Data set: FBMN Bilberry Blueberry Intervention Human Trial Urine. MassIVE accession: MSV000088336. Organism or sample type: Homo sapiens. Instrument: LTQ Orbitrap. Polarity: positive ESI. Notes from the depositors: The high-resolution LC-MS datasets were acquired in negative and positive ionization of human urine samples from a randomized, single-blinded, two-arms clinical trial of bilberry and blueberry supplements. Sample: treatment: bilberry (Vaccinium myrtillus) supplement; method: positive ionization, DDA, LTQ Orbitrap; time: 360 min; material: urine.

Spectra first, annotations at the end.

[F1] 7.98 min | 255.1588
67.0543 | 3
69.0695 | 25 (C5H9+)
73.0275 | 2
75.9079 | 1
79.0540 | 3
83.0851 | 13 (C6H11+)
85.0280 | 100 (C4H5O2+)
93.0696 | 5 (C7H9+)
95.0853 | 2
97.0644 | 7 (C6H9O+)
98.0091 | 1
107.0851 | 9 (C8H11+)
109.1001 | 2
118.9315 | 1
125.1332 | 2
128.8295 | 3
128.8710 | 2
135.1164 | 28 (C10H15+)
143.0216 | 3
145.1016 | 4
147.1158 | 2
147.9172 | 1
153.1269 | 98 (C10H17O+)
157.0491 | 13 (C7H9O4+ (C7H14 lost))
159.1166 | 3
171.1376 | 27 (C10H19O2+ (C4H4O2 lost))
173.0550 | 4
173.1325 | 4
199.1483 | 2
211.1105 | 6
237.1121 | 2
237.1474 | 3
[F2] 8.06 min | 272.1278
70.9209 | 7
103.0908 | 4
120.9820 | 4
128.8315 | 7
128.8741 | 6
128.8828 | 6
143.0388 | 12
156.9865 | 6
191.7743 | 13
199.0986 | 27 (C13H13NO+•)
200.1067 | 12 (C13H14NO+ (C3H4O2 lost))
212.1066 | 37 (C14H14NO+ (C2H4O2 lost))
213.1144 | 15 (C14H15NO+•)
226.1222 | 42 (C15H16NO+ (CH2O2 lost))
239.0938 | 6
254.1171 | 64 (C16H16NO2+ (H2O lost))
257.1043 | 100 (C15H15NO3+•)
262.7510 | 9
[F3] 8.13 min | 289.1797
66.9751 | 3
67.0673 | 3
70.9212 | 5
109.1004 | 11 (C8H13+)
112.9682 | 4
123.1154 | 6
125.9602 | 3
128.8504 | 8
128.8925 | 6
128.9355 | 4
139.1111 | 5 (C9H15O+)
143.0323 | 7
151.0749 | 41 (C9H11O2+)
151.1109 | 13 (C10H15O+)
163.0748 | 100 (C10H11O2+)
175.0748 | 26 (C11H11O2+)
175.1091 | 3
177.0908 | 14 (C11H13O2+)
180.2201 | 3
184.1808 | 3
189.0905 | 39 (C12H13O2+)
191.1060 | 77 (C12H15O2+ (C6H10O lost))
193.0852 | 41 (C11H13O3+ (C7H12 lost))
210.1975 | 3
238.9112 | 3
262.7515 | 7
271.1688 | 81 (C18H23O2+ (H2O lost))
[F4] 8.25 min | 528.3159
143.0302 | 8
156.9758 | 4
192.8934 | 3
211.0868 | 3
211.2119 | 3
262.7523 | 7
281.2256 | 17 (C21H29+)
289.1986 | 3
289.2415 | 3
299.2365 | 55 (C21H31O+)
307.6762 | 3
310.8234 | 3
317.2464 | 25 (C21H33O2+)
318.0693 | 6
318.2327 | 5
335.2578 | 100 (C21H35O3+)
341.3913 | 24
341.7166 | 3
343.1871 | 5
348.9391 | 5
353.1941 | 5 (C19H29O6+)
432.1355 | 3
457.2680 | 4
467.1140 | 14
467.2602 | 3
474.9426 | 7
475.2680 | 69 (C27H39O7+ (2 H2O + NH3 lost))
493.2787 | 38 (C27H41O8+ (H2O + NH3 lost))
511.2880 | 34 (C27H43O9+ (NH3 lost))
[F5] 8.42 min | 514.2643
143.0326 | 6
156.9790 | 2
165.0910 | 15 (C10H13O2+)
166.9064 | 2
246.8094 | 2
262.7519 | 3
281.8233 | 2
283.7821 | 2
295.7220 | 2
303.1955 | 33 (C19H27O3+)
307.6764 | 3
318.1126 | 2
318.1713 | 3
321.2056 | 100 (C19H29O4+)
341.2930 | 2
341.4076 | 15
343.1844 | 4
348.9479 | 2
352.2682 | 2
430.2234 | 2
454.5015 | 2
467.1132 | 9
474.9485 | 4
479.2313 | 5
497.2361 | 4 (C25H37O10+ (NH3 lost))

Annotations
F1 (255.1588): Composition C14H23O4+; not identified further.
F2 (272.1278): Composition C16H18NO3+; not identified further.
F3 (289.1797): Composition C18H25O3+; not identified further.
F4 (528.3159): Likely formula C27H42O9 ([M+NH4]+, ion C27H46NO9+). Class: Steroids and steroid derivatives.
F5 (514.2643): Likely formula C25H36O10 ([M+NH4]+, ion C25H40NO10+).
